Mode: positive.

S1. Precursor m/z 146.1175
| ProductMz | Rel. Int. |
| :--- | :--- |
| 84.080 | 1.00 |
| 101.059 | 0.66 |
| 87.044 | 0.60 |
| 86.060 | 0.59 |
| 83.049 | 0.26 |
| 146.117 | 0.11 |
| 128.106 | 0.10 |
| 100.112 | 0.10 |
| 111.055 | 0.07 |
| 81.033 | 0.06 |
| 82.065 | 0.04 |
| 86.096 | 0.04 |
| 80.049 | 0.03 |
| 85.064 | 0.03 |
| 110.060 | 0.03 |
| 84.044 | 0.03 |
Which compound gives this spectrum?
Main product ions: 101.059 C5H9O2+, 87.044 C4H7O2+, 86.060 C4H8NO+, 84.080 C5H10N+. Composition C7H16NO2+; not identified further. Likely class: Fatty Acyls. Estimated probability 1.00. RT = 109 s

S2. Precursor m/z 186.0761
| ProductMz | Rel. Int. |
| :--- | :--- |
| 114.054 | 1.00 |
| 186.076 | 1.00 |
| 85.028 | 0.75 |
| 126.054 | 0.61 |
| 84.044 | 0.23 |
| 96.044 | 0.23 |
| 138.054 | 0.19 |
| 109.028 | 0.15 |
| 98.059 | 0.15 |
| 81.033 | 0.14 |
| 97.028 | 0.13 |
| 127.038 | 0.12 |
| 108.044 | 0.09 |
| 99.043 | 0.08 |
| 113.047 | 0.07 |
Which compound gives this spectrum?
Assigned ions: 126.054 C6H8NO2+, 114.054 C5H8NO2+, 85.028 C4H5O2+, 84.044 C4H6NO+. Composition C8H12NO4+; not identified further. Estimated probability 1.00. RT = 105 s

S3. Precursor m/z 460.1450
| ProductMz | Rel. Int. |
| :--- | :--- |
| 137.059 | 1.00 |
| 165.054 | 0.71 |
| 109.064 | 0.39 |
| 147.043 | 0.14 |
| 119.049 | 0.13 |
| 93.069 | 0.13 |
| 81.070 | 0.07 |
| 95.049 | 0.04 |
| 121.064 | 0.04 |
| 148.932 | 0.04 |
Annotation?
Formula C19H22O12 ([M+NH4]+), rings plus double bonds: 9. No structure assigned. RT = 351 s

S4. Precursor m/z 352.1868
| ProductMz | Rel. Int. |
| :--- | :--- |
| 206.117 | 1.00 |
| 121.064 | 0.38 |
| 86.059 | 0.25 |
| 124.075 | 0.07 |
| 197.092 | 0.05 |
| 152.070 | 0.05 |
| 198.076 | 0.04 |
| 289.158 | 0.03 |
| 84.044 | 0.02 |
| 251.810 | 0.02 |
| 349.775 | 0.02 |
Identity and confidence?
Main product ions: 206.117 C12H16NO2+, 197.092 C9H13N2O3+, 152.070 C8H10NO2+, 124.075 C7H10NO+, 121.064 C8H9O+, 86.059 C4H8NO+. C17H26N3O5+; most likely C17H25N3O5 as [M+H]+. No structure assigned. Likely class: Carboxylic acids and derivatives. Estimated probability 0.99. RT = 117 s.
Chance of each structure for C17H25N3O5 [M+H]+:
- NC(CCC(=O)NCCCC(=O)NCCc1ccc(O)cc1)C(=O)O (in silico), p=22%
- not listed, p=78%

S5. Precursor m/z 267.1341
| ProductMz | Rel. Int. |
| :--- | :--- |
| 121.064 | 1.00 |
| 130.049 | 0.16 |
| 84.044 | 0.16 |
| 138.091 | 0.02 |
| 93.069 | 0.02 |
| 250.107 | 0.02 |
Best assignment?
C13H19N2O4+; most likely C13H18N2O4 as [M+H]+. No structure assigned. Estimated probability 1.00. RT = 270 s.
Chance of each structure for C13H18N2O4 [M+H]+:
- gamma-glutamyltyramine, NC(CCC(=O)NCCc1ccc(O)cc1)C(=O)O, p=57%
- not listed, p=43%

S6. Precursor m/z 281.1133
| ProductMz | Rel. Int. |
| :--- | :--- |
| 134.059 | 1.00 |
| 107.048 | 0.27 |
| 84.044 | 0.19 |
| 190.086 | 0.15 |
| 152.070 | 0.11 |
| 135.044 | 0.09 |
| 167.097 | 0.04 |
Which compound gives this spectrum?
C13H17N2O5+; most likely C13H16N2O5 as [M+H]+. No structure assigned. Likely class: Carboxylic acids and derivatives. Estimated probability 0.98. RT = 200 s.
Chance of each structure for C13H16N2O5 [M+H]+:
- NC(CCC(=O)NCc1ccc(C(=O)O)cc1)C(=O)O, p=20%
- NC(CCC(=O)NCC(=O)c1ccc(O)cc1)C(=O)O (in silico), p=13%
- 2-[[4-(aminomethyl)benzoyl]amino]pentanedioic acid, NCc1ccc(C(=O)NC(CCC(=O)O)C(=O)O)cc1, p=4%
- not listed, p=63%

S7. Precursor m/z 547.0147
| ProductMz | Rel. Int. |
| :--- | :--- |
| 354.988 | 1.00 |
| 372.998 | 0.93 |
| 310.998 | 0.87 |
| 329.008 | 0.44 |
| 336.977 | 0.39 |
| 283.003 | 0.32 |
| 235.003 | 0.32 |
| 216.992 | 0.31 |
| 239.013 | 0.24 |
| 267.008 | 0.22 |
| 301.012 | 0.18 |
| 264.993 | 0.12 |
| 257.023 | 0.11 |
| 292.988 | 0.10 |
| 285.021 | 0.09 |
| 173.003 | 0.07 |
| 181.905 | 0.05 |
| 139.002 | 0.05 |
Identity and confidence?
No annotation. RT = 165 s

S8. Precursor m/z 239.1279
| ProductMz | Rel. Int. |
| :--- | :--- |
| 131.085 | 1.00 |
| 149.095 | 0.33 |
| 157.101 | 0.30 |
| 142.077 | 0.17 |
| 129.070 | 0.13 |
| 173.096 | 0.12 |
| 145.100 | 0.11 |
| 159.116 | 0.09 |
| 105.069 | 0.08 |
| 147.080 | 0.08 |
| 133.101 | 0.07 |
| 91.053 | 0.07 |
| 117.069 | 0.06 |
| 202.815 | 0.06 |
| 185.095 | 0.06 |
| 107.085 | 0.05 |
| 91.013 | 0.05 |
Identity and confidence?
Composition C13H19O4+; not identified further. Estimated probability 0.99. RT = 258 s

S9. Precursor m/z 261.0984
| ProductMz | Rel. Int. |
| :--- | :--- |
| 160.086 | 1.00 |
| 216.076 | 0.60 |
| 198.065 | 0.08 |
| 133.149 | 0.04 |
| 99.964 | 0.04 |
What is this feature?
Fragment formulas: 216.076 C11H10N3O2+, 198.065 C11H8N3O+, 160.086 C9H10N3+. C12H13N4O3+; most likely C12H12N4O3 as [M+H]+. No structure assigned. Estimated probability 0.92. RT = 230 s

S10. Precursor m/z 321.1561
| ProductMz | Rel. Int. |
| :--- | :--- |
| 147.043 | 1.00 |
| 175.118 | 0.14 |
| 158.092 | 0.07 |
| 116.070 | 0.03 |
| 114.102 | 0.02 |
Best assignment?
C15H21N4O4+; most likely C15H20N4O4 as [M+H]+. No structure assigned. Estimated probability 1.00. RT = 345 s.
Chance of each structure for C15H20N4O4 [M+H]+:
- N=C(N)NCCCC(NC(=O)C=Cc1ccc(O)cc1)C(=O)O (in silico), p=11%
- NC(N)=NCCCC(N)C(=O)OC(=O)C=Cc1ccc(O)cc1, p=4%
- N=C(NCCCC(N)C(=O)O)NC(=O)C=Cc1ccc(O)cc1 (in silico), p=4%
- not listed, p=81%

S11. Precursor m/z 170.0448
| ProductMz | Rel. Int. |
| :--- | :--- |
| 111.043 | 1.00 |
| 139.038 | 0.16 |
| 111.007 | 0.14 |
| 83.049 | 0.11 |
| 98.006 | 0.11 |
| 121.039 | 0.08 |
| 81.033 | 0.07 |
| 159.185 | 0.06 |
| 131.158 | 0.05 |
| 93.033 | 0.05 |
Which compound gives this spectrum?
Fragment formulas: 111.043 C6H7O2+, 111.007 C5H3O3+, 83.049 C5H7O+. Composition C7H8NO4+; not identified further. Estimated probability 0.99. RT = 129 s

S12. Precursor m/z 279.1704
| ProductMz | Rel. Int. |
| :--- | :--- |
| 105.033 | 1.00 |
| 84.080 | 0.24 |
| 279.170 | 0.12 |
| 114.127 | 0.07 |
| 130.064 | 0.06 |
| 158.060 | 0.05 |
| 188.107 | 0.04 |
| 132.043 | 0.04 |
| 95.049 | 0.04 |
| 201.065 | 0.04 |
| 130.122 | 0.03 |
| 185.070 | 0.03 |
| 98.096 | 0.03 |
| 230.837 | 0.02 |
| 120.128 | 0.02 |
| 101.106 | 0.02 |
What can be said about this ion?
Main product ions: 105.033 C7H5O+, 84.080 C5H10N+. Composition C15H23N2O3+; not identified further. Estimated probability 0.99. RT = 353 s.
Chance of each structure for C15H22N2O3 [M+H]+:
- ethyl (2S)-6-amino-2-benzamidohexanoate, CCOC(=O)C(CCCCN)NC(=O)c1ccccc1, p=7%
- CN(C)CCCCC(NC(=O)c1ccccc1)C(=O)O (in silico), p=6%
- not listed, p=87%

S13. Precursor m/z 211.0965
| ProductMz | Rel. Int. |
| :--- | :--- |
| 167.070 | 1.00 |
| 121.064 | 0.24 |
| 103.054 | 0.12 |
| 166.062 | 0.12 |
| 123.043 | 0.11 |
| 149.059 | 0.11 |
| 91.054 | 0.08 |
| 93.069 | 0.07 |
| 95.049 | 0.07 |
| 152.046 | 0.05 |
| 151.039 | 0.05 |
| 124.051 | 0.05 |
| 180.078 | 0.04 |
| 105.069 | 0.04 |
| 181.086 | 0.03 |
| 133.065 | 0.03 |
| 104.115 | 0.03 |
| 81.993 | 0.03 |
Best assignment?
Fragments: 167.070 C9H11O3+, 149.059 C9H9O2+, 123.043 C7H7O2+, 121.064 C8H9O+, 103.054 C8H7+, 91.054 C7H7+. Composition C11H15O4+; not identified further. Estimated probability 1.00. RT = 230 s

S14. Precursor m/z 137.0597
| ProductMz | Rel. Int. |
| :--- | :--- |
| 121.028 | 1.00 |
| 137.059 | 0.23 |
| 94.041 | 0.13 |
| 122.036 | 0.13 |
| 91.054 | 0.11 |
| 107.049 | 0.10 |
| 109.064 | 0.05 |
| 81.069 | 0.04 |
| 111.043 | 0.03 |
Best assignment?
Composition C8H9O2+; not identified further. Estimated probability 1.00. RT = 212 s

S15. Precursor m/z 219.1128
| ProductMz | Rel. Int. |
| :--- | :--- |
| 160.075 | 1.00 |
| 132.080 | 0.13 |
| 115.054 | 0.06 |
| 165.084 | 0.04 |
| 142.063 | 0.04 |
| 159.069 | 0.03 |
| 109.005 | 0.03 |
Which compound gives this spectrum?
[M+H]+ of N-Acetylserotonin (C12H14N2O2); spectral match. CC(=O)NCCc1c[nH]c2ccc(O)cc12. RT = 311 s

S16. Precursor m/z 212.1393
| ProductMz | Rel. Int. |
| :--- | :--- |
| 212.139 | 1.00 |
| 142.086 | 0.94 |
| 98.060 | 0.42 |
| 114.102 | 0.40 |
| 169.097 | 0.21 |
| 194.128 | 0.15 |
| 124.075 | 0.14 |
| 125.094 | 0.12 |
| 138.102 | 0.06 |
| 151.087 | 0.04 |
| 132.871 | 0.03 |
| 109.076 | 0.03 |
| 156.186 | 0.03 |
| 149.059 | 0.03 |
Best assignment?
Peaks explained: 142.086 C7H12NO2+, 98.060 C5H8NO+. Composition C10H18N3O2+; not identified further. Estimated probability 0.99. RT = 108 s

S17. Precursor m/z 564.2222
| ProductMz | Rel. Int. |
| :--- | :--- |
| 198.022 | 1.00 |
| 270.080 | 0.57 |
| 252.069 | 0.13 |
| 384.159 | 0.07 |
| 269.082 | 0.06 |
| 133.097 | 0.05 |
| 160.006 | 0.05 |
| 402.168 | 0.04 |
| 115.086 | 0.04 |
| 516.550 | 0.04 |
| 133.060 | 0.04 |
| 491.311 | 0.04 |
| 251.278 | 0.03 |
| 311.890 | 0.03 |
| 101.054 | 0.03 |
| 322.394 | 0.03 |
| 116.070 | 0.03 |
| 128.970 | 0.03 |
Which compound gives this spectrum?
Unknown. RT = 114 s

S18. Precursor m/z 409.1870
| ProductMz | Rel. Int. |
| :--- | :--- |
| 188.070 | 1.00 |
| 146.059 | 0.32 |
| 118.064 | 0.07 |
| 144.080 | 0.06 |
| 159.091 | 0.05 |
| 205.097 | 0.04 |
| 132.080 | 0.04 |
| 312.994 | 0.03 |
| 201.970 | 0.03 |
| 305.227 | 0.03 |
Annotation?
Composition C22H25N4O4+; not identified further. Estimated probability 0.99. RT = 338 s.
Chance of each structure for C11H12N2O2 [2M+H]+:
- Tryptophan, NC(Cc1c[nH]c2ccccc12)C(=O)O, p=30%
- not listed, p=70%

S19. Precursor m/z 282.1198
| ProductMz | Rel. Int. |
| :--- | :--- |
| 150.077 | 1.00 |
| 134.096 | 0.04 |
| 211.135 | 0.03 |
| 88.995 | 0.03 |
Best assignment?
Fragments: 150.077 C6H8N5+, 134.096 C9H12N+. Composition C11H16N5O4+; not identified further. Estimated probability 0.99. RT = 183 s

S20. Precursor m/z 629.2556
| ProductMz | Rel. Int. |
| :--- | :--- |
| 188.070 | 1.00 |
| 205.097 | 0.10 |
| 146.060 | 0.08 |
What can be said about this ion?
Unknown. RT = 221 s

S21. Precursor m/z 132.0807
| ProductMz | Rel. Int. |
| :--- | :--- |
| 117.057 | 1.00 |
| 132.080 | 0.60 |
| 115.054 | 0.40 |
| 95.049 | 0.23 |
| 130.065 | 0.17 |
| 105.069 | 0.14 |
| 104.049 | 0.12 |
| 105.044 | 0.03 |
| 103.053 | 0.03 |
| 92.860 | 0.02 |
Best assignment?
Fragments: 115.054 C9H7+, 105.069 C8H9+, 104.049 C7H6N+. Composition C9H10N+; not identified further. Possibly formed in the source. Estimated probability 1.00. RT = 341 s

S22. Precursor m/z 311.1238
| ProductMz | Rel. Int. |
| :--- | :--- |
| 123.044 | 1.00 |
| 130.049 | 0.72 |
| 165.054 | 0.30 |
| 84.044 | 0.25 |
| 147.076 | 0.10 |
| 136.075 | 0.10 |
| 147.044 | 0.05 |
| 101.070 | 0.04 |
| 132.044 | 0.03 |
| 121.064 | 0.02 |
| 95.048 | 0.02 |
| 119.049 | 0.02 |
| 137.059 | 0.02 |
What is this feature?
C14H19N2O6+; most likely C14H18N2O6 as [M+H]+. No structure assigned. Likely class: Phenylpropanoic acids. Estimated probability 0.99. RT = 112 s.
Chance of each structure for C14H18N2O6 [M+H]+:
- NC(CCC(=O)NC(CC(=O)O)c1ccc(O)cc1)C(=O)O (in silico), p=14%
- not listed, p=86%

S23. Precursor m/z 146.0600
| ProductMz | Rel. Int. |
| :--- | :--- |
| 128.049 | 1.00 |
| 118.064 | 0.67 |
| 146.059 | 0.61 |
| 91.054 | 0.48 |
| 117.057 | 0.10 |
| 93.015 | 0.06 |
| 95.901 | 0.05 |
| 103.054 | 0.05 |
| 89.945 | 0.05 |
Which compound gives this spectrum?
Fragment formulas: 128.049 C9H6N+, 118.064 C8H8N+, 103.054 C8H7+, 91.054 C7H7+. Composition C9H8NO+; not identified further. Possibly formed in the source. Estimated probability 1.00. RT = 328 s

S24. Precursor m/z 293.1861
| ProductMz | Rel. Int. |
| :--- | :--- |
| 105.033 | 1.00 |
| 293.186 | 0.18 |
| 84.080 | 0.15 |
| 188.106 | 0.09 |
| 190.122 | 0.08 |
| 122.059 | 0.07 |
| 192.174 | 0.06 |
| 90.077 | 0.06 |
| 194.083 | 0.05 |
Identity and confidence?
Assigned ions: 190.122 C12H16NO+, 188.106 C12H14NO+, 105.033 C7H5O+, 84.080 C5H10N+. C16H25N2O3+; most likely C16H25N2O3 as [M]+. No structure assigned. Estimated probability 0.86. RT = 342 s.
Chance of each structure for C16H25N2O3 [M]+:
- C[N+](C)(C)CCCCC(NC(=O)c1ccccc1)C(=O)O (in silico), p=15%
- not listed, p=85%

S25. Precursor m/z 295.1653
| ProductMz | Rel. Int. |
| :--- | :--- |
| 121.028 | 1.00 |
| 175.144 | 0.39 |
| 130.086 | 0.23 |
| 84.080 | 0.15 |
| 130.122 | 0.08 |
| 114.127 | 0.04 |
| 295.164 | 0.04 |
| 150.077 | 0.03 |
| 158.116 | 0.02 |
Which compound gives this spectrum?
C15H23N2O4+; most likely C15H22N2O4 as [M+H]+. No structure assigned. Estimated probability 0.98. RT = 187 s

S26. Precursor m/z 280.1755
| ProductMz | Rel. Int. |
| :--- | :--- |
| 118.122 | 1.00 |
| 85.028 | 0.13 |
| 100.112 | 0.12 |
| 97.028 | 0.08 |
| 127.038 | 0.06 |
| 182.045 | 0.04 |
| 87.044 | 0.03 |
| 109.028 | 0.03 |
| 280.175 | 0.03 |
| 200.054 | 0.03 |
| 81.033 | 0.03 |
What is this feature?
Composition C12H26NO6+; not identified further. Estimated probability 1.00. RT = 106 s

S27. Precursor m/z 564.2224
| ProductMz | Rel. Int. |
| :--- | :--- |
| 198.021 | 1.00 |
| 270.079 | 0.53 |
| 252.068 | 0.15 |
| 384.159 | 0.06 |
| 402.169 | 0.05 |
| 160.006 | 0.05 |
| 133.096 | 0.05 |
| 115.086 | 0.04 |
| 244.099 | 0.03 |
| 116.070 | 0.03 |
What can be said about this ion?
No confident match or formula. RT = 292 s

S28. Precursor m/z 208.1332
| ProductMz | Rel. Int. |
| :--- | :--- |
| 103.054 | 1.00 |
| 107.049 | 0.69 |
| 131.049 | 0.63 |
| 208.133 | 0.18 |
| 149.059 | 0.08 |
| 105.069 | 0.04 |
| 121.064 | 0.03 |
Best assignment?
Main product ions: 149.059 C9H9O2+, 131.049 C9H7O+, 107.049 C7H7O+, 103.054 C8H7+. Composition C12H18NO2+; not identified further. Estimated probability 1.00. RT = 279 s

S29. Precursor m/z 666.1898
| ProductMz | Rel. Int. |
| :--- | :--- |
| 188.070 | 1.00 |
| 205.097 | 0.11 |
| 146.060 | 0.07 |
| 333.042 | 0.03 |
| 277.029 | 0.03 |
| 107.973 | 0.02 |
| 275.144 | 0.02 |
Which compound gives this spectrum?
The ion is best explained as C34H26F2N7O6+. RT = 344 s

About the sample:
Source: Sorghum bicolor
Instrument: Orbitrap Fusion
Study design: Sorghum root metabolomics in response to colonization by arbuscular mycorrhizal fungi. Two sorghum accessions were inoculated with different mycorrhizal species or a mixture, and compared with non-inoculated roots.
Run details: strain: accession PI56; method: HSS T3 reversed-phase LC, positive ESI, Orbitrap Fusion; material: root
Dataset: Sorghum Root Metabolomics
Keywords: Sorghum, root, plant
